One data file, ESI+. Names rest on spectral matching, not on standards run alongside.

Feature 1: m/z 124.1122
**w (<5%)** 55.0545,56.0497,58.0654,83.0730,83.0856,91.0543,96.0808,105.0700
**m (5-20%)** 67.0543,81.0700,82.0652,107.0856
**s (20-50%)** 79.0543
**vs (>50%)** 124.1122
Ion formula C8H14N+; adduct and structure open. Possibly formed in the source. It comes off at 773 s.
Peaks: 124.1122 C8H14N+ (precursor); 107.0856 C8H11+ (loss of NH3); 96.0808 C6H10N+ (loss of C2H4); 83.0856 C6H11+ (loss of C2H3N); 82.0652 C5H8N+ (loss of C3H6); 81.0700 C6H9+ (loss of C2H5N); 79.0543 C6H7+ (loss of C2H7N); 67.0543 C5H7+ (loss of C3H7N); 58.0654 C3H8N+ (loss of C5H6); 56.0497 C3H6N+ (loss of C5H8); 55.0545 C4H7+ (loss of C4H7N)

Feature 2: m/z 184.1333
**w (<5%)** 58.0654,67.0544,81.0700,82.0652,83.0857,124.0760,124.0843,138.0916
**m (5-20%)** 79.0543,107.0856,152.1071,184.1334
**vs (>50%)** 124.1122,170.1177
Ion formula C10H18NO2+; adduct and structure open. It comes off at 773 s.
Peaks: 184.1334 C10H18NO2+ (precursor); 170.1177 C9H16NO2+ (loss of CH2); 152.1071 C9H14NO+ (loss of CH4O); 124.1122 C8H14N+ (loss of C2H4O2); 107.0856 C8H11+ (loss of C2H7NO2); 79.0543 C6H7+ (loss of C4H11NO2)

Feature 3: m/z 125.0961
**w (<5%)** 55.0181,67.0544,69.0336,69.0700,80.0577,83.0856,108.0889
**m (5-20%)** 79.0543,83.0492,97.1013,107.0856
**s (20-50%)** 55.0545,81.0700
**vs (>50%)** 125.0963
Ion formula C8H13O+; adduct and structure open. Possibly formed in the source. It comes off at 773 s.
Peaks: 125.0963 C8H13O+ (precursor); 107.0856 C8H11+ (loss of H2O); 97.1013 C7H13+ (loss of CO); 83.0856 C6H11+ (loss of C2H2O); 83.0492 C5H7O+ (loss of C3H6); 81.0700 C6H9+ (loss of C2H4O); 79.0543 C6H7+ (loss of C2H6O); 69.0700 C5H9+ (loss of C3H4O); 69.0336 C4H5O+ (loss of C4H8); 67.0544 C5H7+ (loss of C3H6O); 55.0545 C4H7+ (loss of C4H6O); 55.0181 C3H3O+ (loss of C5H10)

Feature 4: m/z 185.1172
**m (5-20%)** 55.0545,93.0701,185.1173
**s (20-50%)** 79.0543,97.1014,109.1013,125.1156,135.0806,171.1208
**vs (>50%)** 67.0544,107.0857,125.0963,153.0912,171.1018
Ion C10H17O3+, likely [M+H]+ of C10H16O3; structure open. It comes off at 775 s.
Peaks: 185.1173 C10H17O3+ (precursor); 171.1018 C9H15O3+ (loss of CH2); 153.0912 C9H13O2+ (loss of CH4O); 135.0806 C9H11O+ (loss of CH6O2); 125.0963 C8H13O+ (loss of C2H4O2); 109.1013 C8H13+ (loss of C2H4O3); 107.0857 C8H11+ (loss of C2H6O3); 97.1014 C7H13+ (loss of C3H4O3); 93.0701 C7H9+ (loss of C3H8O3); 79.0543 C6H7+ (loss of C4H10O3); 67.0544 C5H7+ (loss of C5H10O3); 55.0545 C4H7+ (loss of C6H10O3)

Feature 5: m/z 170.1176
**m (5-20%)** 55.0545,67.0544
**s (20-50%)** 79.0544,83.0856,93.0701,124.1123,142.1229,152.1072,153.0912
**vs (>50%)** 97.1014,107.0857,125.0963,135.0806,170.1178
Ion formula C9H16NO2+; adduct and structure open. It comes off at 780 s.
Peaks: 170.1178 C9H16NO2+ (precursor); 153.0912 C9H13O2+ (loss of NH3); 152.1072 C9H14NO+ (loss of H2O); 142.1229 C8H16NO+ (loss of CO); 135.0806 C9H11O+ (loss of H2O + NH3); 125.0963 C8H13O+ (loss of CH3NO); 124.1123 C8H14N+ (loss of CH2O2); 107.0857 C8H11+ (loss of CH5NO2); 97.1014 C7H13+ (loss of C2H3NO2); 93.0701 C7H9+ (loss of C2H7NO2); 83.0856 C6H11+ (loss of C3H5NO2); 79.0544 C6H7+ (loss of C3H9NO2); 67.0544 C5H7+ (loss of C4H9NO2); 55.0545 C4H7+ (loss of C5H9NO2)

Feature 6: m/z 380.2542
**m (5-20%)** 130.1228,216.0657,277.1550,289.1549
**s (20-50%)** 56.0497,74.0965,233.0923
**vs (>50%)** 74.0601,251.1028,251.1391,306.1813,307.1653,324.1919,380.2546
Level 2: Celiprolol | C20H33N3O4 | [M+H]+ | CCN(CC)C(=O)Nc1ccc(OCC(O)CNC(C)(C)C)c(C(C)=O)c1 No standard was run, so an isomer is possible. It comes off at 781 s.
Peaks: 380.2546 C20H34N3O4+ (precursor); 324.1919 C16H26N3O4+ (piece *NCC(O)COc1ccc(NC(=O)N(CC)CC)cc1C(C)=O); 307.1653 C16H23N2O4+ (loss of C4H11N); 306.1813 C16H24N3O3+ (loss of C4H10O); 277.1550 C15H21N2O3+ (loss of C5H13NO); 251.1391 C13H19N2O3+ (piece *Oc1ccc(NC(=O)N(CC)CC)cc1C(C)=O); 251.1028 C12H15N2O4+ (loss of C8H19N); 130.1228 C7H16NO+ (piece *CC(O)CNC(C)(C)C); 74.0965 C4H12N+; 74.0601 C3H8NO+; 56.0497 C3H6N+

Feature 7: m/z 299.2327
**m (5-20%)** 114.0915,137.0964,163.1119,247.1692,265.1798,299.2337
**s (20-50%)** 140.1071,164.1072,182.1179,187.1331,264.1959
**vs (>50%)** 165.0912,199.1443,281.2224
Ion formula probably C16H31N2O3+. It comes off at 786 s.
Peaks: 299.2337 C16H31N2O3+ (precursor); 281.2224 C16H29N2O2+ (loss of H2O); 264.1959 C16H26NO2+ (loss of H2O + NH3); 199.1443 C10H19N2O2+ (loss of C6H12O); 187.1331 C10H19O3+ (loss of C6H12N2); 182.1179 C10H16NO2+ (loss of C6H15NO); 164.1072 C10H14NO+ (loss of C6H17NO2); 163.1119 C11H15O+ (loss of C5H16N2O2); 140.1071 C8H14NO+ (loss of C8H17NO2); 137.0964 C9H13O+ (loss of C7H18N2O2); 114.0915 C6H12NO+ (loss of C10H19NO2)

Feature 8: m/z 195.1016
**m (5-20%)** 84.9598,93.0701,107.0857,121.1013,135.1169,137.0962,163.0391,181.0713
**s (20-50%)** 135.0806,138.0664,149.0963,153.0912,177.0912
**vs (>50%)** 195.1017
Ion formula C11H15O3+; adduct and structure open. It comes off at 786 s.
Peaks: 195.1017 C11H15O3+ (precursor); 177.0912 C11H13O2+ (loss of H2O); 153.0912 C9H13O2+ (loss of C2H2O); 149.0963 C10H13O+ (loss of CH2O2); 137.0962 C9H13O+ (loss of C2H2O2); 135.0806 C9H11O+ (loss of C2H4O2); 121.1013 C9H13+ (loss of C2H2O3); 107.0857 C8H11+ (loss of C3H4O3); 93.0701 C7H9+ (loss of C4H6O3)

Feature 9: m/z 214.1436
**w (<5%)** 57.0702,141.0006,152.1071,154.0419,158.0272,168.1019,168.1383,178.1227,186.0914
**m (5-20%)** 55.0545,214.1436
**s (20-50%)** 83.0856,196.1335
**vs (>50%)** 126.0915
Ion formula C11H20NO3+; adduct and structure open. It comes off at 786 s.
Peaks: 214.1436 C11H20NO3+ (precursor); 196.1335 C11H18NO2+ (loss of H2O); 126.0915 C7H12NO+ (loss of C4H8O2); 83.0856 C6H11+ (loss of C5H9NO3); 55.0545 C4H7+ (loss of C7H13NO3)

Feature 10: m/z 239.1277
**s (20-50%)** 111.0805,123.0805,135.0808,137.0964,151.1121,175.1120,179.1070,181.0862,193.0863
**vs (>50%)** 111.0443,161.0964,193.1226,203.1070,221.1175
Ion C13H19O4+, likely [M+H]+ of C13H18O4; structure open. It comes off at 794 s.
Peaks: 221.1175 C13H17O3+ (loss of H2O); 203.1070 C13H15O2+ (loss of 2 H2O); 193.1226 C12H17O2+ (loss of CH2O2); 193.0863 C11H13O3+ (loss of C2H6O); 181.0862 C10H13O3+ (loss of C3H6O); 179.1070 C11H15O2+ (loss of C2H4O2); 175.1120 C12H15O+ (loss of CH2O2 + H2O); 161.0964 C11H13O+ (loss of C2H6O3); 151.1121 C10H15O+ (loss of C3H4O3); 137.0964 C9H13O+ (loss of C4H6O3); 135.0808 C9H11O+ (loss of C4H8O3); 123.0805 C8H11O+ (loss of C5H8O3); 111.0805 C7H11O+ (loss of C6H8O3); 111.0443 C6H7O2+ (loss of C7H12O2)

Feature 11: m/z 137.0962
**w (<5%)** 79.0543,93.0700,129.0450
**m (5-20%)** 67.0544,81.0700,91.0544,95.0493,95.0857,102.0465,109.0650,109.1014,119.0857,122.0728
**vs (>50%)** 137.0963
Ion formula C9H13O+; adduct and structure open. It comes off at 795 s.
Peaks: 137.0963 C9H13O+ (precursor); 122.0728 C8H10O+•; 119.0857 C9H11+ (loss of H2O); 109.1014 C8H13+ (loss of CO); 109.0650 C7H9O+ (loss of C2H4); 95.0857 C7H11+ (loss of C2H2O); 95.0493 C6H7O+ (loss of C3H6); 93.0700 C7H9+ (loss of C2H4O); 91.0544 C7H7+ (loss of C2H6O); 81.0700 C6H9+ (loss of C3H4O); 79.0543 C6H7+ (loss of C3H6O); 67.0544 C5H7+ (loss of C4H6O)

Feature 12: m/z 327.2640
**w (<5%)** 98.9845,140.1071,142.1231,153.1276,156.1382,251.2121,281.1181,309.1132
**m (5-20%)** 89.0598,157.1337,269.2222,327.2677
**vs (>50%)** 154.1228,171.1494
Ion formula C18H35N2O3+; adduct and structure open. It comes off at 795 s.
Peaks: 327.2677 C18H35N2O3+ (precursor); 269.2222 C15H29N2O2+ (loss of C3H6O); 171.1494 C9H19N2O+ (loss of C9H16O2); 157.1337 C8H17N2O+ (loss of C10H18O2); 154.1228 C9H16NO+ (loss of C9H19NO2); 153.1276 C10H17O+ (loss of C8H18N2O2); 140.1071 C8H14NO+ (loss of C10H21NO2)

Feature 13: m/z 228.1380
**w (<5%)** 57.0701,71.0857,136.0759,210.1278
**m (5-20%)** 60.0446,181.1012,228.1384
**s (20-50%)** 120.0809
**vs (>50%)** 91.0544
Ion C15H18NO+, likely [M+H]+ of C15H17NO; structure open. It comes off at 796 s.
Peaks: 228.1384 C15H18NO+ (precursor); 181.1012 C14H13+ (loss of CH5NO); 120.0809 C8H10N+ (loss of C7H8O); 91.0544 C7H7+ (loss of C8H11NO); 60.0446 C2H6NO+ (loss of C13H12)

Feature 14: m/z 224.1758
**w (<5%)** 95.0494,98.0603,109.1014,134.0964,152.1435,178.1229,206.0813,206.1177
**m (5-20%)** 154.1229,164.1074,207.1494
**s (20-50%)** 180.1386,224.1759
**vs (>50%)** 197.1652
Ion C12H22N3O+, likely [M+H]+ of C12H21N3O; structure open. It comes off at 800 s.
Peaks: 224.1759 C12H22N3O+ (precursor); 207.1494 C12H19N2O+ (loss of NH3); 197.1652 C11H21N2O+ (loss of HCN); 180.1386 C11H18NO+ (loss of CH4N2); 164.1074 C10H14NO+ (loss of C2H8N2); 154.1229 C9H16NO+ (loss of C3H6N2)

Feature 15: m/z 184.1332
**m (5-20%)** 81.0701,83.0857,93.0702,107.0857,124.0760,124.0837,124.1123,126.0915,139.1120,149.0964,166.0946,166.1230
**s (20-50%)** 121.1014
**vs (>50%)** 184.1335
Ion formula C10H18NO2+; adduct and structure open. It comes off at 801 s.
Peaks: 184.1335 C10H18NO2+ (precursor); 166.1230 C10H16NO+ (loss of H2O); 149.0964 C10H13O+ (loss of H2O + NH3); 139.1120 C9H15O+ (loss of CH3NO); 126.0915 C7H12NO+ (loss of C3H6O); 124.1123 C8H14N+ (loss of C2H4O2); 124.0760 C7H10NO+ (loss of C3H8O); 121.1014 C9H13+ (loss of CH5NO2); 107.0857 C8H11+ (loss of C2H7NO2); 93.0702 C7H9+ (loss of C3H9NO2); 83.0857 C6H11+ (loss of C4H7NO2); 81.0701 C6H9+ (loss of C4H9NO2)

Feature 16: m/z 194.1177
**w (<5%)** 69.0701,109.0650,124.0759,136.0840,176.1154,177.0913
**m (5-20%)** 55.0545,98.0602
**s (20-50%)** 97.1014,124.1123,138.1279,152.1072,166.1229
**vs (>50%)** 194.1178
Ion formula C11H16NO2+; adduct and structure open. It comes off at 802 s.
Peaks: 194.1178 C11H16NO2+ (precursor); 177.0913 C11H13O2+ (loss of NH3); 166.1229 C10H16NO+ (loss of CO); 152.1072 C9H14NO+ (loss of C2H2O); 138.1279 C9H16N+ (loss of C2O2); 124.1123 C8H14N+ (loss of C3H2O2); 124.0759 C7H10NO+ (loss of C4H6O); 109.0650 C7H9O+ (loss of C4H7NO); 98.0602 C5H8NO+ (loss of C6H8O); 97.1014 C7H13+ (loss of C4H3NO2); 69.0701 C5H9+ (loss of C6H7NO2); 55.0545 C4H7+ (loss of C7H9NO2)

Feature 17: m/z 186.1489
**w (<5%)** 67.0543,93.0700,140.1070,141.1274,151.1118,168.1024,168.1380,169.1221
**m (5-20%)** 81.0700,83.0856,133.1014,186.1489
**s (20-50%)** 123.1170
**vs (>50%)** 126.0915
Ion formula C10H20NO2+; adduct and structure open. It comes off at 803 s.
Peaks: 186.1489 C10H20NO2+ (precursor); 140.1070 C8H14NO+ (loss of C2H6O); 133.1014 C10H13+ (loss of 2 H2O + NH3); 126.0915 C7H12NO+ (loss of C3H8O); 123.1170 C9H15+ (loss of CH5NO2); 83.0856 C6H11+ (loss of C4H9NO2); 81.0700 C6H9+ (loss of C4H11NO2)

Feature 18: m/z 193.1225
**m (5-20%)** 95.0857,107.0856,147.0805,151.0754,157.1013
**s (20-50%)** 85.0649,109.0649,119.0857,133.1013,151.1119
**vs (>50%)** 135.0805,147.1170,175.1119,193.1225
Ion formula C12H17O2+; adduct and structure open. It comes off at 803 s.
Peaks: 193.1225 C12H17O2+ (precursor); 175.1119 C12H15O+ (loss of H2O); 157.1013 C12H13+ (loss of 2 H2O); 151.1119 C10H15O+ (loss of C2H2O); 151.0754 C9H11O2+ (loss of C3H6); 147.1170 C11H15+ (loss of CH2O2); 147.0805 C10H11O+ (loss of C2H6O); 135.0805 C9H11O+ (loss of C3H6O); 133.1013 C10H13+ (loss of C2H4O2); 119.0857 C9H11+ (loss of C3H6O2); 109.0649 C7H9O+ (loss of C5H8O); 107.0856 C8H11+ (loss of C4H6O2); 95.0857 C7H11+ (loss of C5H6O2); 85.0649 C5H9O+ (loss of C7H8O)

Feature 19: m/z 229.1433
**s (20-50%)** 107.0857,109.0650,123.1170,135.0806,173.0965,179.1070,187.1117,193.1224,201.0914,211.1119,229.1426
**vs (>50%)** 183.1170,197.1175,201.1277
Ion C12H21O4+, likely [M+H]+ of C12H20O4; structure open. It comes off at 803 s.
Peaks: 229.1426 C12H21O4+ (precursor); 197.1175 C11H17O3+ (loss of CH4O); 193.1224 C12H17O2+ (loss of 2 H2O); 179.1070 C11H15O2+ (loss of CH6O2); 135.0806 C9H11O+ (loss of C3H10O3); 123.1170 C9H15+ (loss of C3H6O4); 109.0650 C7H9O+ (loss of C5H12O3); 107.0857 C8H11+ (loss of C4H10O4)

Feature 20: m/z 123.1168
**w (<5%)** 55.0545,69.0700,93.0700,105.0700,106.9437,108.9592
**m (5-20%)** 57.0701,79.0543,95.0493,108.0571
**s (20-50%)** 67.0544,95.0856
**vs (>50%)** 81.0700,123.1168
Ion formula C9H15+; adduct and structure open. It comes off at 804 s.
Peaks: 123.1168 C9H15+ (precursor); 95.0856 C7H11+ (loss of C2H4); 93.0700 C7H9+ (loss of C2H6); 81.0700 C6H9+ (loss of C3H6); 79.0543 C6H7+ (loss of C3H8); 67.0544 C5H7+ (loss of C4H8); 57.0701 C4H9+ (loss of C5H6); 55.0545 C4H7+ (loss of C5H8)

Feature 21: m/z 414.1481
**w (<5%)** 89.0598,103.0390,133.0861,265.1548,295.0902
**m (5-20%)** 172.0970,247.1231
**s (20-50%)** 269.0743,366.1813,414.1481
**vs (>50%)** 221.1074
Ion C21H24N3O4S+, likely [M+H]+ of C21H23N3O4S; structure open. It comes off at 804 s.
Peaks: 414.1481 C21H24N3O4S+ (precursor); 366.1813 C21H24N3O3+ (loss of OS); 269.0743 C15H13N2OS+ (loss of C6H11NO3); 247.1231 C17H15N2+ (loss of C4H9NO4S); 221.1074 C15H13N2+ (loss of C6H11NO4S); 172.0970 C8H14NO3+
Ranked candidates for C21H23N3O4S [M+H]+: O=C(O)COCCN1CCN(C2=Nc3ccccc3S(=O)c3ccccc32)CC1 (in silico), p=20%; none of these, p=80%

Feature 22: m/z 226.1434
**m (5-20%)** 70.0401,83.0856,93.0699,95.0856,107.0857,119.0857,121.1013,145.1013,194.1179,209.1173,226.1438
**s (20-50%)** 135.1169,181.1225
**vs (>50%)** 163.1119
Ion formula C12H20NO3+; adduct and structure open. It comes off at 804 s.
Peaks: 226.1438 C12H20NO3+ (precursor); 209.1173 C12H17O3+ (loss of NH3); 194.1179 C11H16NO2+ (loss of CH4O); 181.1225 C11H17O2+ (loss of CH3NO); 163.1119 C11H15O+ (loss of CH5NO2); 145.1013 C11H13+ (loss of CH7NO3); 135.1169 C10H15+ (loss of C2H5NO3); 121.1013 C9H13+ (loss of C3H7NO3); 119.0857 C9H11+ (loss of C3H9NO3); 107.0857 C8H11+ (loss of C4H9NO3); 95.0856 C7H11+ (loss of C5H9NO3); 93.0699 C7H9+ (loss of C5H11NO3); 83.0856 C6H11+ (loss of C6H9NO3)

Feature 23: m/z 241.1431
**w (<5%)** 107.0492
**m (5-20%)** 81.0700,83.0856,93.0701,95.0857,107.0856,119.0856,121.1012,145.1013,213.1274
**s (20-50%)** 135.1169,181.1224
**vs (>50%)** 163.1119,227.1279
Ion C13H21O4+, likely [M+H]+ of C13H20O4; structure open. It comes off at 805 s.
Peaks: 227.1279 C12H19O4+ (loss of CH2); 181.1224 C11H17O2+ (loss of C2H4O2); 163.1119 C11H15O+ (loss of C2H6O3); 145.1013 C11H13+ (loss of C2H8O4); 135.1169 C10H15+ (loss of C3H6O4); 121.1012 C9H13+ (loss of C4H8O4); 119.0856 C9H11+ (loss of C4H10O4); 107.0856 C8H11+ (loss of C5H10O4); 107.0492 C7H7O+ (loss of C6H14O3); 95.0857 C7H11+ (loss of C6H10O4); 93.0701 C7H9+ (loss of C6H12O4); 83.0856 C6H11+ (loss of C7H10O4); 81.0700 C6H9+ (loss of C7H12O4)

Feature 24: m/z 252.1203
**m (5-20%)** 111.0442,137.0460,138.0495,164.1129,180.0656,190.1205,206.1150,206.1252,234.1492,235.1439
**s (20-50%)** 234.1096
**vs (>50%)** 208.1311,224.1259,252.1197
Ion C11H19NNaO4+, likely [M+Na]+ of C11H19NO4; structure open. It comes off at 806 s.
Peaks: 252.1197 C11H19NNaO4+ (precursor); 234.1096 C11H17NNaO3+ (loss of H2O); 224.1259 C10H19NNaO3+ (loss of CO); 208.1311 C10H19NNaO2+ (loss of CO2); 206.1150 C10H17NNaO2+ (loss of CH2O2); 190.1205 C10H17NNaO+ (loss of CH2O3); 111.0442 C6H7O2+ (loss of C5H12NNaO2)

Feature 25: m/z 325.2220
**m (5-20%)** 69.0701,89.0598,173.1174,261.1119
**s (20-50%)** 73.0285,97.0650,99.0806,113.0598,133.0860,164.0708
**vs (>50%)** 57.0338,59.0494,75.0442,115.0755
Ion C15H33O7+, likely [M+H]+ of C15H32O7; structure open. It comes off at 806 s.
Peaks: 173.1174 C9H17O3+ (loss of C6H16O4); 133.0860 C6H13O3+ (loss of C9H20O4); 115.0755 C6H11O2+; 113.0598 C6H9O2+; 99.0806 C6H11O+; 97.0650 C6H9O+; 89.0598 C4H9O2+; 75.0442 C3H7O2+; 73.0285 C3H5O2+; 69.0701 C5H9+; 59.0494 C3H7O+; 57.0338 C3H5O+
Ranked candidates for C15H32O7 [M+H]+: CC(O)COCC(COCC(C)OCC(C)O)OCC(C)O, p=24%; none of these, p=76%

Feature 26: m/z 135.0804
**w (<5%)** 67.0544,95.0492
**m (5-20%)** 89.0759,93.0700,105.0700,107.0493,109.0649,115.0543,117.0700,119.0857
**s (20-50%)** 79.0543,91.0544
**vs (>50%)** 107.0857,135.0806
Ion formula C9H11O+; adduct and structure open. It comes off at 807 s.
Peaks: 135.0806 C9H11O+ (precursor); 117.0700 C9H9+ (loss of H2O); 109.0649 C7H9O+ (loss of C2H2); 107.0857 C8H11+ (loss of CO); 107.0493 C7H7O+ (loss of C2H4); 105.0700 C8H9+ (loss of CH2O); 95.0492 C6H7O+ (loss of C3H4); 93.0700 C7H9+ (loss of C2H2O); 91.0544 C7H7+ (loss of C2H4O); 79.0543 C6H7+ (loss of C3H4O); 67.0544 C5H7+ (loss of C4H4O)

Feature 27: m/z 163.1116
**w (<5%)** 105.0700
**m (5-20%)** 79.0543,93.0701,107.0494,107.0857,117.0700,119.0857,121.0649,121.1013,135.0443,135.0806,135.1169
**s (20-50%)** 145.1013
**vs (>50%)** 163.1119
Ion formula C11H15O+; adduct and structure open. May be an in-source fragment of scan 23. It comes off at 809 s.
Peaks: 163.1119 C11H15O+ (precursor); 145.1013 C11H13+ (loss of H2O); 135.1169 C10H15+ (loss of CO); 135.0806 C9H11O+ (loss of C2H4); 121.1013 C9H13+ (loss of C2H2O); 121.0649 C8H9O+ (loss of C3H6); 119.0857 C9H11+ (loss of C2H4O); 117.0700 C9H9+ (loss of C2H6O); 107.0857 C8H11+ (loss of C3H4O); 107.0494 C7H7O+ (loss of C4H8); 105.0700 C8H9+ (loss of C3H6O); 93.0701 C7H9+ (loss of C4H6O); 79.0543 C6H7+ (loss of C5H8O)

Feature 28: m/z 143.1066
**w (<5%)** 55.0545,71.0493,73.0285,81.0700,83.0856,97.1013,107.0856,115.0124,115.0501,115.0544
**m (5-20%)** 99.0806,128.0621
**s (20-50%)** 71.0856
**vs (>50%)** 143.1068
Ion formula C8H15O2+; adduct and structure open. It comes off at 817 s.
Peaks: 143.1068 C8H15O2+ (precursor); 99.0806 C6H11O+ (loss of C2H4O); 83.0856 C6H11+ (loss of C2H4O2); 71.0856 C5H11+ (loss of C3H4O2); 71.0493 C4H7O+ (loss of C4H8O); 55.0545 C4H7+ (loss of C4H8O2)

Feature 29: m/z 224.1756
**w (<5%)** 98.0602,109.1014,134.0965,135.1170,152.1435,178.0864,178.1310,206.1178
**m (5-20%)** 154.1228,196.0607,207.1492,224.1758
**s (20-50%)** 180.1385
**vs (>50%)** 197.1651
Ion C12H22N3O+, likely [M+H]+ of C12H21N3O; structure open. It comes off at 820 s.
Peaks: 224.1758 C12H22N3O+ (precursor); 207.1492 C12H19N2O+ (loss of NH3); 197.1651 C11H21N2O+ (loss of HCN); 180.1385 C11H18NO+ (loss of CH4N2); 154.1228 C9H16NO+ (loss of C3H6N2)

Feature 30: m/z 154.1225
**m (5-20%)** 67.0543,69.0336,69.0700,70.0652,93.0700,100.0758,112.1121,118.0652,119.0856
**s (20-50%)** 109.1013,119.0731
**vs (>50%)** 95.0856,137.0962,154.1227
Ion formula C9H16NO+; adduct and structure open. It comes off at 821 s.
Peaks: 154.1227 C9H16NO+ (precursor); 137.0962 C9H13O+ (loss of NH3); 119.0856 C9H11+ (loss of H2O + NH3); 112.1121 C7H14N+ (loss of C2H2O); 109.1013 C8H13+ (loss of CH3NO); 100.0758 C5H10NO+ (loss of C4H6); 95.0856 C7H11+ (loss of C2H5NO); 93.0700 C7H9+ (loss of C2H7NO); 70.0652 C4H8N+ (loss of C5H8O); 69.0700 C5H9+ (loss of C4H7NO); 69.0336 C4H5O+ (loss of C5H11N); 67.0543 C5H7+ (loss of C4H9NO)

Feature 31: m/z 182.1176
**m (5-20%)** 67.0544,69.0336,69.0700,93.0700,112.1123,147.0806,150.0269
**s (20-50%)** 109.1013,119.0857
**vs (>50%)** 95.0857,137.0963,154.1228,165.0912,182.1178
Ion formula C10H16NO2+; adduct and structure open. It comes off at 821 s.
Peaks: 182.1178 C10H16NO2+ (precursor); 165.0912 C10H13O2+ (loss of NH3); 154.1228 C9H16NO+ (loss of CO); 147.0806 C10H11O+ (loss of H2O + NH3); 137.0963 C9H13O+ (loss of CH3NO); 119.0857 C9H11+ (loss of CH5NO2); 112.1123 C7H14N+ (loss of C3H2O2); 109.1013 C8H13+ (loss of C2H3NO2); 95.0857 C7H11+ (loss of C3H5NO2); 93.0700 C7H9+ (loss of C3H7NO2); 69.0700 C5H9+ (loss of C5H7NO2); 69.0336 C4H5O+ (loss of C6H11NO); 67.0544 C5H7+ (loss of C5H9NO2)

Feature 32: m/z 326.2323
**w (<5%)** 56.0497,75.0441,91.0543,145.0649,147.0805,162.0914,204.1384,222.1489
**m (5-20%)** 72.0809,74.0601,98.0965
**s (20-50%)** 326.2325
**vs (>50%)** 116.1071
Putatively Bisoprolol (C18H31NO4, [M+H]+): CC(C)NCC(O)COc1ccc(COCCOC(C)C)cc1. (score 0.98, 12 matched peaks). It comes off at 822 s.
Peaks: 326.2325 C18H32NO4+ (precursor); 222.1489 C13H20NO2+ (piece *Cc1ccc(OCC(O)CNC(C)C)cc1); 162.0914 C10H12NO+ (loss of C8H20O3); 147.0805 C10H11O+ (loss of C8H21NO3); 145.0649 C10H9O+ (loss of C8H23NO3); 116.1071 C6H14NO+ (piece *CC(O)CNC(C)C); 98.0965 C6H12N+; 91.0543 C7H7+ benzyl/tropylium; 75.0441 C3H7O2+; 74.0601 C3H8NO+; 72.0809 C4H10N+ (piece *CNC(C)C); 56.0497 C3H6N+

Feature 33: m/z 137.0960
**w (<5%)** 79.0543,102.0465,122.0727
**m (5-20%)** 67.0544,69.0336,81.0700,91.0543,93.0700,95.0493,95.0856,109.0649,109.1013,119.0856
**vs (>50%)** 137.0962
Ion formula C9H13O+; adduct and structure open. May be an in-source fragment of scan 30. It comes off at 823 s.
Peaks: 137.0962 C9H13O+ (precursor); 122.0727 C8H10O+•; 119.0856 C9H11+ (loss of H2O); 109.1013 C8H13+ (loss of CO); 109.0649 C7H9O+ (loss of C2H4); 95.0856 C7H11+ (loss of C2H2O); 95.0493 C6H7O+ (loss of C3H6); 93.0700 C7H9+ (loss of C2H4O); 91.0543 C7H7+ (loss of C2H6O); 81.0700 C6H9+ (loss of C3H4O); 79.0543 C6H7+ (loss of C3H6O); 69.0336 C4H5O+ (loss of C5H8); 67.0544 C5H7+ (loss of C4H6O)

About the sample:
Instrument: Q Exactive HF
Preparation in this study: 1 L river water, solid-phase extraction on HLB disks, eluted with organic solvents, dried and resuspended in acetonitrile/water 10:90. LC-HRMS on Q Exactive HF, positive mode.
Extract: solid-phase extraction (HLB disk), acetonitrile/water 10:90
Setting: river, Luxembourg monitoring
Material: river surface water
Method: LC-HRMS Q Exactive HF, positive mode
Dataset: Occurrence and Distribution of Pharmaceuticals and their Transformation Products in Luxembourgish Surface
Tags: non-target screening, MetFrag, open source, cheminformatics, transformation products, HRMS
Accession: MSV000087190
